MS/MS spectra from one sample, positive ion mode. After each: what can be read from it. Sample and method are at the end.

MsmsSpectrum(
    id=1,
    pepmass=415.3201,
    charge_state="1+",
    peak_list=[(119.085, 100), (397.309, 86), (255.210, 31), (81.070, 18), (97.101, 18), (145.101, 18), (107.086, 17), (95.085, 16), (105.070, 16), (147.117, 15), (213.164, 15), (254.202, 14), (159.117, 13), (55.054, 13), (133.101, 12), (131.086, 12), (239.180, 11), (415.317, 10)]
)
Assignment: Ion formula C27H43O3+; adduct and structure open. RT = 418 s.
Peak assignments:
- 415.317: C27H43O3+ (precursor)
- 397.309: C27H41O2+ loss of H2O
- 255.210: C19H27+ loss of C8H16O3
- 254.202: C19H26+•
- 239.180: C18H23+ loss of C9H20O3
- 213.164: C16H21+
- 159.117: C12H15+
- 147.117: C11H15+
- 145.101: C11H13+
- 133.101: C10H13+
- 131.086: C10H11+
- 119.085: C9H11+
- 107.086: C8H11+
- 105.070: C8H9+
- 97.101: C7H13+
- 95.085: C7H11+
- 81.070: C6H9+
- 55.054: C4H7+

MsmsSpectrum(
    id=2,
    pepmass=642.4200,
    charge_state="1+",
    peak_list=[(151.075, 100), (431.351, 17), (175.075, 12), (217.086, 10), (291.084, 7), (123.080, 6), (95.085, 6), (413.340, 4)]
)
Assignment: Ion C34H60NO10+, likely [M+NH4]+ of C34H56O10; structure open. Class: Prenol lipids. RT = 440 s.
Peak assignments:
- 431.351: C28H47O3+
- 413.340: C28H45O2+
- 217.086: C13H13O3+
- 175.075: C11H11O2+
- 151.075: C9H11O2+
- 123.080: C8H11O+
- 95.085: C7H11+

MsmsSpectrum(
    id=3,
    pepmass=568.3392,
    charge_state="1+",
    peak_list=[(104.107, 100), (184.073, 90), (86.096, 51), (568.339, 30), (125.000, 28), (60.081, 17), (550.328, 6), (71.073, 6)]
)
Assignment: LPC 22:6, C30H50NO7P, [M+H]+; lysophosphatidylcholine by its class-specific fragments. Double-bond position and branching are not determined. RT = 435 s.
Peak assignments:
- 568.339: C30H51NO7P+ (precursor)
- 550.328: C30H49NO6P+ loss of H2O
- 184.073: C5H15NO4P+
- 125.000: C2H6O4P+
- 104.107: C5H14NO+
- 86.096: C5H12N+
- 60.081: C3H10N+

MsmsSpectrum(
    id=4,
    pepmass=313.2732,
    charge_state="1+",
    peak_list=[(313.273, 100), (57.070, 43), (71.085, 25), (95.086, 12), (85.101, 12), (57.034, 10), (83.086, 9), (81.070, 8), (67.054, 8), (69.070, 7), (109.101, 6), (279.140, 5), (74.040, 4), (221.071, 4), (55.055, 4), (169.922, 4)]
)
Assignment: Ion formula C19H37O3+; adduct and structure open. Class: Glycerolipids. Possibly formed in the source. RT = 447 s.
Peak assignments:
- 313.273: C19H37O3+ (precursor)
- 109.101: C8H13+
- 95.086: C7H11+
- 85.101: C6H13+
- 83.086: C6H11+
- 81.070: C6H9+
- 71.085: C5H11+
- 69.070: C5H9+
- 67.054: C5H7+
- 57.070: C4H9+
- 57.034: C3H5O+
- 55.055: C4H7+

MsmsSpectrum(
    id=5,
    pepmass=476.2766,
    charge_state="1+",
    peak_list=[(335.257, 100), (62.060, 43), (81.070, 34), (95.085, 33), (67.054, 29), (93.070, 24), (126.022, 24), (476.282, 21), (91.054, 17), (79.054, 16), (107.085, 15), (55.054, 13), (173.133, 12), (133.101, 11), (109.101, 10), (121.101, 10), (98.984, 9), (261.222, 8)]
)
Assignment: LPE 18:3, C23H42NO7P, [M+H]+; lysophosphatidylethanolamine by its class-specific fragments. The chain is known only by its carbons and double bonds. RT = 418 s.
Peak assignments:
- 476.282: C23H43NO7P+ (precursor)
- 335.257: C21H35O3+ loss of C2H8NO4P
- 173.133: C13H17+
- 133.101: C10H13+
- 121.101: C9H13+
- 109.101: C8H13+
- 107.085: C8H11+
- 98.984: H4O4P+
- 95.085: C7H11+
- 93.070: C7H9+
- 91.054: C7H7+
- 81.070: C6H9+
- 79.054: C6H7+
- 67.054: C5H7+
- 62.060: C2H8NO+
- 55.054: C4H7+

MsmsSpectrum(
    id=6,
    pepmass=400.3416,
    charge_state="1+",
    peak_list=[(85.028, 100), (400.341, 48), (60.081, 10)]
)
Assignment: Ion formula C23H46NO4+; adduct and structure open. Class: Fatty Acyls. RT = 429 s.
Peak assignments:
- 400.341: C23H46NO4+ (precursor)
- 85.028: C4H5O2+
- 60.081: C3H10N+

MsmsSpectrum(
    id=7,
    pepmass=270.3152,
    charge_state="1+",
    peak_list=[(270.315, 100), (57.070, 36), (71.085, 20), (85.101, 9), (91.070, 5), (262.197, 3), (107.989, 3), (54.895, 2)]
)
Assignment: Ion formula C18H40N+; adduct and structure open. Class: Organonitrogen compounds. RT = 445 s.
Peak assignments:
- 270.315: C18H40N+ (precursor)
- 85.101: C6H13+ loss of C12H27N
- 71.085: C5H11+ loss of C13H29N
- 57.070: C4H9+

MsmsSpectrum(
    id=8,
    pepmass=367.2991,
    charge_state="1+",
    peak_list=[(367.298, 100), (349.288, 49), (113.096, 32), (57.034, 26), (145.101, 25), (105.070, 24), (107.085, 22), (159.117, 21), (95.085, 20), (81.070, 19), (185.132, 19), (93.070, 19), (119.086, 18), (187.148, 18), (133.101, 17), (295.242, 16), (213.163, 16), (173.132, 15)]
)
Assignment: Ion formula C26H39O+; adduct and structure open. Class: Steroids and steroid derivatives. RT = 425 s.
Peak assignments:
- 367.298: C26H39O+ (precursor)
- 349.288: C26H37+ loss of H2O
- 295.242: C22H31+ loss of C4H8O
- 213.163: C16H21+ loss of C10H18O
- 187.148: C14H19+ loss of C12H20O
- 185.132: C14H17+ loss of C12H22O
- 173.132: C13H17+ loss of C13H22O
- 159.117: C12H15+
- 145.101: C11H13+
- 133.101: C10H13+
- 119.086: C9H11+
- 113.096: C7H13O+
- 107.085: C8H11+
- 105.070: C8H9+
- 95.085: C7H11+
- 93.070: C7H9+
- 81.070: C6H9+
- 57.034: C3H5O+

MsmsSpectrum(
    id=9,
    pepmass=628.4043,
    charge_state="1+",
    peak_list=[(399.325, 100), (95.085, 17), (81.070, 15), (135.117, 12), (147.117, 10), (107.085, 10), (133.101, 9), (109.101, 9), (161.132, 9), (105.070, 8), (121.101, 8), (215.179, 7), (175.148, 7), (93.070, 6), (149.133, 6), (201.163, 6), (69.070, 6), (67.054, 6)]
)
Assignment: Ion C33H58NO10+, likely [M+NH4]+ of C33H54O10; structure open. Class: Steroids and steroid derivatives. RT = 420 s.
Peak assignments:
- 399.325: C27H43O2+
- 215.179: C16H23+
- 201.163: C15H21+
- 175.148: C13H19+
- 161.132: C12H17+
- 149.133: C11H17+
- 147.117: C11H15+
- 135.117: C10H15+
- 133.101: C10H13+
- 121.101: C9H13+
- 109.101: C8H13+
- 107.085: C8H11+
- 105.070: C8H9+
- 95.085: C7H11+
- 93.070: C7H9+
- 81.070: C6H9+
- 69.070: C5H9+
- 67.054: C5H7+

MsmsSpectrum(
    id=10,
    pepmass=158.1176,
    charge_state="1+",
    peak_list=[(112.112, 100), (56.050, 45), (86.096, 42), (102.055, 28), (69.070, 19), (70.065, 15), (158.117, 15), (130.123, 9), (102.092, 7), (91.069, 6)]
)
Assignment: Ion C8H16NO2+, likely [M+H]+ of C8H15NO2; structure open. RT = 430 s.
Peak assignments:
- 158.117: C8H16NO2+ (precursor)
- 130.123: C7H16NO+ loss of CO
- 112.112: C7H14N+ loss of CH2O2
- 102.092: C5H12NO+ loss of C3H4O
- 102.055: C4H8NO2+ loss of C4H8
- 86.096: C5H12N+ loss of C3H4O2
- 70.065: C4H8N+ loss of C4H8O2
- 69.070: C5H9+ loss of C3H7NO2
- 56.050: C3H6N+ loss of C5H10O2
Ranked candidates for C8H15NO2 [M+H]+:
- 2-(ethenylamino)-4-methylpentanoic acid, C=CNC(CC(C)C)C(=O)O 13%
- 2-methyl-4-(2-methylpropyl)-1,3-oxazolidin-5-one, CC(C)CC1NC(C)OC1=O 4%
- none of these 83%

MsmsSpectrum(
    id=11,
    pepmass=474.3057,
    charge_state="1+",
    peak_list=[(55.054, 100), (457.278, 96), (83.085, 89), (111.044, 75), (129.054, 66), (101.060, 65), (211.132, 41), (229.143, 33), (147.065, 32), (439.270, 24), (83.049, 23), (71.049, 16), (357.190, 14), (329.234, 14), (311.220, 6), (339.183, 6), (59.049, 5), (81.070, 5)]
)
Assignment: Ion C24H44NO8+, likely [M+NH4]+ of C24H40O8; structure open. RT = 448 s.
Peak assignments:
- 457.278: C24H41O8+ loss of NH3
- 439.270: C24H39O7+ loss of H2O + NH3
- 357.190: C18H29O7+ loss of C6H15NO
- 329.234: C21H31NO2+•
- 311.220: C18H31O4+ loss of C6H13NO4
- 229.143: C12H21O4+
- 211.132: C12H19O3+
- 147.065: C6H11O4+
- 129.054: C6H9O3+
- 111.044: C6H7O2+
- 101.060: C5H9O2+
- 83.085: C6H11+
- 83.049: C5H7O+
- 81.070: C6H9+
- 71.049: C4H7O+
- 59.049: C3H7O+
- 55.054: C4H7+
Ranked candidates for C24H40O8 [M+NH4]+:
- O=C1CCCCC(=O)OCCCCCCOC(=O)CCCCC(=O)OCCCCCCO1 (in silico) 20%
- none of these 80%

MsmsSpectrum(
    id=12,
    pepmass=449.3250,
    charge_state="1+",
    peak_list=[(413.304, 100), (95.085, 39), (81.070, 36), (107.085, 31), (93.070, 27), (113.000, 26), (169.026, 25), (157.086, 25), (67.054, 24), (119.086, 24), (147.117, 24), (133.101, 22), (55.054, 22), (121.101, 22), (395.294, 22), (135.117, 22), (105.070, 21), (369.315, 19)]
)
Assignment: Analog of Glycoursodeoxycholic acid (CC(CCC(=O)NCC(=O)O)C1CCC2C3C(O)CC4CC(O)CCC4(C)C3CCC12C); mass difference -0.9952, +CH -N. Ion C27H45O5+, neutral C27H44O5. The scaffold is a hypothesis. RT = 424 s.
Peak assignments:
- 413.304: C27H41O3+ loss of 2 H2O
- 157.086: C8H13O3+
- 147.117: C11H15+
- 135.117: C10H15+
- 133.101: C10H13+
- 121.101: C9H13+
- 119.086: C9H11+
- 107.085: C8H11+
- 105.070: C8H9+
- 95.085: C7H11+
- 93.070: C7H9+
- 81.070: C6H9+
- 67.054: C5H7+
- 55.054: C4H7+

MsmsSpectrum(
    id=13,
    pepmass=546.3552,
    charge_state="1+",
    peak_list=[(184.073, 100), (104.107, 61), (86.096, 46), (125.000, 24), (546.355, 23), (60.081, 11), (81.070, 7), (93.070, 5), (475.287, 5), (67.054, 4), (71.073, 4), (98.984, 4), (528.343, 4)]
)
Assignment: LPC 20:3, C28H52NO7P, [M+H]+; lysophosphatidylcholine by its class-specific fragments. Double-bond position and branching are not determined. RT = 451 s.
Peak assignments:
- 546.355: C28H53NO7P+ (precursor)
- 528.343: C28H51NO6P+ loss of H2O
- 184.073: C5H15NO4P+
- 125.000: C2H6O4P+
- 104.107: C5H14NO+
- 98.984: H4O4P+
- 93.070: C7H9+
- 86.096: C5H12N+
- 81.070: C6H9+
- 67.054: C5H7+
- 60.081: C3H10N+

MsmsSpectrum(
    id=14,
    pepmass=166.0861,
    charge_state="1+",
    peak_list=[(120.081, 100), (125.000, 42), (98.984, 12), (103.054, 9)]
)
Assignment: Ion C9H12NO2+, likely [M+H]+ of C9H11NO2; structure open. RT = 433 s.
Peak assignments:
- 120.081: C8H10N+ loss of CH2O2
- 103.054: C8H7+ loss of CH5NO2

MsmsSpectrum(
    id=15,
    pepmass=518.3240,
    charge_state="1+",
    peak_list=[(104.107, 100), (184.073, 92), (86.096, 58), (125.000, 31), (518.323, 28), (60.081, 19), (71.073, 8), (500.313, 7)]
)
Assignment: lysophosphatidylcholine; LPC 18:3; C26H48NO7P; [M+H]+. RT = 423 s.
Peak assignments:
- 518.323: C26H49NO7P+ (precursor)
- 500.313: C26H47NO6P+ loss of H2O
- 184.073: C5H15NO4P+
- 125.000: C2H6O4P+
- 104.107: C5H14NO+
- 86.096: C5H12N+
- 60.081: C3H10N+

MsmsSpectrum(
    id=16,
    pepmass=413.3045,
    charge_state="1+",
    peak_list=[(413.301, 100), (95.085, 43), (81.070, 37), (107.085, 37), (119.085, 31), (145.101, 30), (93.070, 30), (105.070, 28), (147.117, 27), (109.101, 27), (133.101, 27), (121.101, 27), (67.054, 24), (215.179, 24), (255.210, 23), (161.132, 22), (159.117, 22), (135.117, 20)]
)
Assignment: Unknown. RT = 426 s

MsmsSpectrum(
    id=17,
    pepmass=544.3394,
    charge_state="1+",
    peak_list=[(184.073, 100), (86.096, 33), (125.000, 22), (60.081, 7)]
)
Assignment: [M+H]+ of LPC 20:4, C28H50NO7P (rule-based lipid annotation). The chain is known only by its carbons and double bonds. RT = 432 s.
Peak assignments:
- 184.073: C5H15NO4P+
- 125.000: C2H6O4P+
- 86.096: C5H12N+
- 60.081: C3H10N+

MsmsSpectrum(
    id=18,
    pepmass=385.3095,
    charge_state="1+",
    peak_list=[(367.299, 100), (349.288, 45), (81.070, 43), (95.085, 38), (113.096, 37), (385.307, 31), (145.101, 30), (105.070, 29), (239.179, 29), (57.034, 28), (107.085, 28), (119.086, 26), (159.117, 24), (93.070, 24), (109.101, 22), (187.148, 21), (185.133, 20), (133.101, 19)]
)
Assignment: Ion formula C26H41O2+; adduct and structure open. Class: Steroids and steroid derivatives. RT = 425 s.
Peak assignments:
- 385.307: C26H41O2+ (precursor)
- 367.299: C26H39O+ loss of H2O
- 349.288: C26H37+ loss of 2 H2O
- 239.179: C18H23+ loss of C8H18O2
- 187.148: C14H19+ loss of C12H22O2
- 185.133: C14H17+
- 159.117: C12H15+
- 145.101: C11H13+
- 133.101: C10H13+
- 119.086: C9H11+
- 113.096: C7H13O+
- 109.101: C8H13+
- 107.085: C8H11+
- 105.070: C8H9+
- 95.085: C7H11+
- 93.070: C7H9+
- 81.070: C6H9+
- 57.034: C3H5O+

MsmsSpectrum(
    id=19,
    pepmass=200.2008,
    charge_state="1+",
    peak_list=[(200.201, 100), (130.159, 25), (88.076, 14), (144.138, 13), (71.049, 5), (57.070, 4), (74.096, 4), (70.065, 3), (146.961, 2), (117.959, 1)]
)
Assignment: Ion C12H26NO+, likely [M+H]+ of C12H25NO; structure open. RT = 421 s.
Peak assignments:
- 200.201: C12H26NO+ (precursor)
- 144.138: C8H18NO+ loss of C4H8
- 130.159: C8H20N+ loss of C4H6O
- 88.076: C4H10NO+ loss of C8H16
- 74.096: C4H12N+ loss of C8H14O
- 71.049: C4H7O+ loss of C8H19N
- 70.065: C4H8N+ loss of C8H18O
- 57.070: C4H9+ loss of C8H17NO
Ranked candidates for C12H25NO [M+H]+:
- N,N-dibutylbutanamide, CCCCN(CCCC)C(=O)CCC 47%
- none of these 53%

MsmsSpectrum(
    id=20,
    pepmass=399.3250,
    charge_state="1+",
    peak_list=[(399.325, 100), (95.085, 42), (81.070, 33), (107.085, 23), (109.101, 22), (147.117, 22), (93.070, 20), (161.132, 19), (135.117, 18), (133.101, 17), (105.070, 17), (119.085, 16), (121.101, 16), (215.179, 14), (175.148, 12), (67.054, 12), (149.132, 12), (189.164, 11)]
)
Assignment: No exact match. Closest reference: ChenoDeoxyCholic acid, CC(CCC(=O)O)C1CCC2C3C(O)CC4CC(O)CCC4(C)C3CCC12C ([M+H-2H2O]+ 357.2788), shifted by +42.0470 (+C3H6). Ion formula C27H43O2+. The scaffold is a hypothesis. RT = 420 s.
Peak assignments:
- 399.325: C27H43O2+ (precursor)
- 215.179: C16H23+ loss of C11H20O2
- 189.164: C14H21+
- 175.148: C13H19+
- 161.132: C12H17+
- 149.132: C11H17+
- 147.117: C11H15+
- 135.117: C10H15+
- 133.101: C10H13+
- 121.101: C9H13+
- 119.085: C9H11+
- 109.101: C8H13+
- 107.085: C8H11+
- 105.070: C8H9+
- 95.085: C7H11+
- 93.070: C7H9+
- 81.070: C6H9+
- 67.054: C5H7+

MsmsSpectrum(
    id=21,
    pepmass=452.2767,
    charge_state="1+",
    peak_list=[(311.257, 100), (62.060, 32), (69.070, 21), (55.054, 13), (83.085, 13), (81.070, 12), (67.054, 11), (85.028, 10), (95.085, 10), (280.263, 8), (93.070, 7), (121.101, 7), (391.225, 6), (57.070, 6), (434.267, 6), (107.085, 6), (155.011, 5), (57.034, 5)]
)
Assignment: Level 3: LPE 16:1 | C21H42NO7P | [M+H]+. RT = 426 s.
Peak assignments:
- 434.267: C21H41NO6P+ loss of H2O
- 391.225: C19H36O6P+ loss of C2H7NO
- 311.257: C19H35O3+ loss of C2H8NO4P
- 280.263: C18H34NO+ loss of C3H9O6P
- 155.011: C3H8O5P+
- 121.101: C9H13+
- 107.085: C8H11+
- 95.085: C7H11+
- 93.070: C7H9+
- 85.028: C4H5O2+
- 83.085: C6H11+
- 81.070: C6H9+
- 69.070: C5H9+
- 67.054: C5H7+
- 62.060: C2H8NO+
- 57.070: C4H9+
- 57.034: C3H5O+
- 55.054: C4H7+

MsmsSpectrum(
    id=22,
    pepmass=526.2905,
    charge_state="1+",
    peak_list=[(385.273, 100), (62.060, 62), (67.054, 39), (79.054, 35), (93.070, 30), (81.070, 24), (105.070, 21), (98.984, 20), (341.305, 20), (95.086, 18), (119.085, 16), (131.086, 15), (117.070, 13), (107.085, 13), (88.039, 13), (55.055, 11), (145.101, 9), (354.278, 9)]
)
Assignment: LPE 22:6, C27H44NO7P, [M+H]+; lysophosphatidylethanolamine by its class-specific fragments. RT = 435 s.
Peak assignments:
- 385.273: C25H37O3+ loss of C2H8NO4P
- 354.278: C24H36NO+ loss of C3H9O6P
- 341.305: C21H41O3+ loss of C6H4NO4P
- 145.101: C11H13+
- 131.086: C10H11+
- 119.085: C9H11+
- 117.070: C9H9+
- 107.085: C8H11+
- 105.070: C8H9+
- 98.984: H4O4P+
- 95.086: C7H11+
- 93.070: C7H9+
- 88.039: C3H6NO2+
- 81.070: C6H9+
- 79.054: C6H7+
- 67.054: C5H7+
- 62.060: C2H8NO+
- 55.055: C4H7+

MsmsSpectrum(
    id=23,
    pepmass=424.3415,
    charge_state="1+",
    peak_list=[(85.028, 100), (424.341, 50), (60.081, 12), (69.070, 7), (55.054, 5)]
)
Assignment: Ion formula C25H46NO4+; adduct and structure open. Class: Fatty Acyls. RT = 418 s.
Peak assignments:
- 424.341: C25H46NO4+ (precursor)
- 85.028: C4H5O2+
- 69.070: C5H9+
- 60.081: C3H10N+
- 55.054: C4H7+

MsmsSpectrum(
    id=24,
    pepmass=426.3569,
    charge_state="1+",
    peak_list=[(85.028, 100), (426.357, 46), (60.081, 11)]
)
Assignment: Ion formula C25H48NO4+; adduct and structure open. Class: Fatty Acyls. RT = 433 s.
Peak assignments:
- 426.357: C25H48NO4+ (precursor)
- 85.028: C4H5O2+
- 60.081: C3H10N+

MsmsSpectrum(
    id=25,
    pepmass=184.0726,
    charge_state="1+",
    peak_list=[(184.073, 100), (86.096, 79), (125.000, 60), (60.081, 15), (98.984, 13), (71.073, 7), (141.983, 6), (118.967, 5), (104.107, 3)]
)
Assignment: Ion formula C5H15NO4P+; adduct and structure open. RT = 446 s.
Peak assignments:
- 184.073: C5H15NO4P+ (precursor)
- 125.000: C2H6O4P+ loss of C3H9N
- 104.107: C5H14NO+ loss of HPO3
- 98.984: H4O4P+ loss of C5H11N
- 86.096: C5H12N+ loss of H3PO4
- 60.081: C3H10N+ loss of C2H5O4P

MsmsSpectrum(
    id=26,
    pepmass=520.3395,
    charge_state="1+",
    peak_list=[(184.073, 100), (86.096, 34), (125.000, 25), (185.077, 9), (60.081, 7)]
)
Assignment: Lipid: LPC 18:2 (C26H50NO7P, [M+H]+). RT = 434 s.
Peak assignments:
- 184.073: C5H15NO4P+
- 125.000: C2H6O4P+
- 86.096: C5H12N+
- 60.081: C3H10N+

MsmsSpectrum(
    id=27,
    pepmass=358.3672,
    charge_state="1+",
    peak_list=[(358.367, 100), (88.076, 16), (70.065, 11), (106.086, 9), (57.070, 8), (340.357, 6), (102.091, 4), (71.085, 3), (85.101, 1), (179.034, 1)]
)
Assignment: Ion formula C22H48NO2+; adduct and structure open. RT = 443 s.
Peak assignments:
- 358.367: C22H48NO2+ (precursor)
- 340.357: C22H46NO+ loss of H2O
- 85.101: C6H13+
- 71.085: C5H11+
- 57.070: C4H9+

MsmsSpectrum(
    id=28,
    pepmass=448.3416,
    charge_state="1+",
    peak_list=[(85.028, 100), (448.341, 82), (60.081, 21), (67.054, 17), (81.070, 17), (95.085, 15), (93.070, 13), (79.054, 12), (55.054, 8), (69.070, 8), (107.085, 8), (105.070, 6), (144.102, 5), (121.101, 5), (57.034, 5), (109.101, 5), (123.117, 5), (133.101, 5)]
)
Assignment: [M+H]+ of CAR 20:4, C27H45NO4; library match, given at the level the spectrum supports. The chain is known only by its carbons and double bonds. Compound class: acylcarnitine. RT = 417 s.
Peak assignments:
- 448.341: C27H46NO4+ (precursor)
- 144.102: C7H14NO2+
- 133.101: C10H13+
- 123.117: C9H15+
- 121.101: C9H13+
- 109.101: C8H13+
- 107.085: C8H11+
- 105.070: C8H9+
- 95.085: C7H11+
- 93.070: C7H9+
- 85.028: C4H5O2+
- 81.070: C6H9+
- 79.054: C6H7+
- 69.070: C5H9+
- 67.054: C5H7+
- 60.081: C3H10N+
- 57.034: C3H5O+
- 55.054: C4H7+

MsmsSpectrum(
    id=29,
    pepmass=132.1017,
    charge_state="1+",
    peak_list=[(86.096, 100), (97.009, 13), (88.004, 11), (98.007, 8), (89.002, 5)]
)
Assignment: Ion formula C6H14NO2+; adduct and structure open. Class: Carboxylic acids and derivatives. Possibly formed in the source. RT = 442 s.
Peak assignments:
- 86.096: C5H12N+ loss of CH2O2

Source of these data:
Organism: Mus musculus
Acquired on: Q Exactive
Preparation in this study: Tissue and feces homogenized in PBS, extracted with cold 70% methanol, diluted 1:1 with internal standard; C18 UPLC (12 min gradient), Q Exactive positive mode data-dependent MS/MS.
Material: gallbladder
Extract: 70% methanol
Project: BAAT knockout mouse metabolome
Keywords: Mouse, bile acid, BAAT
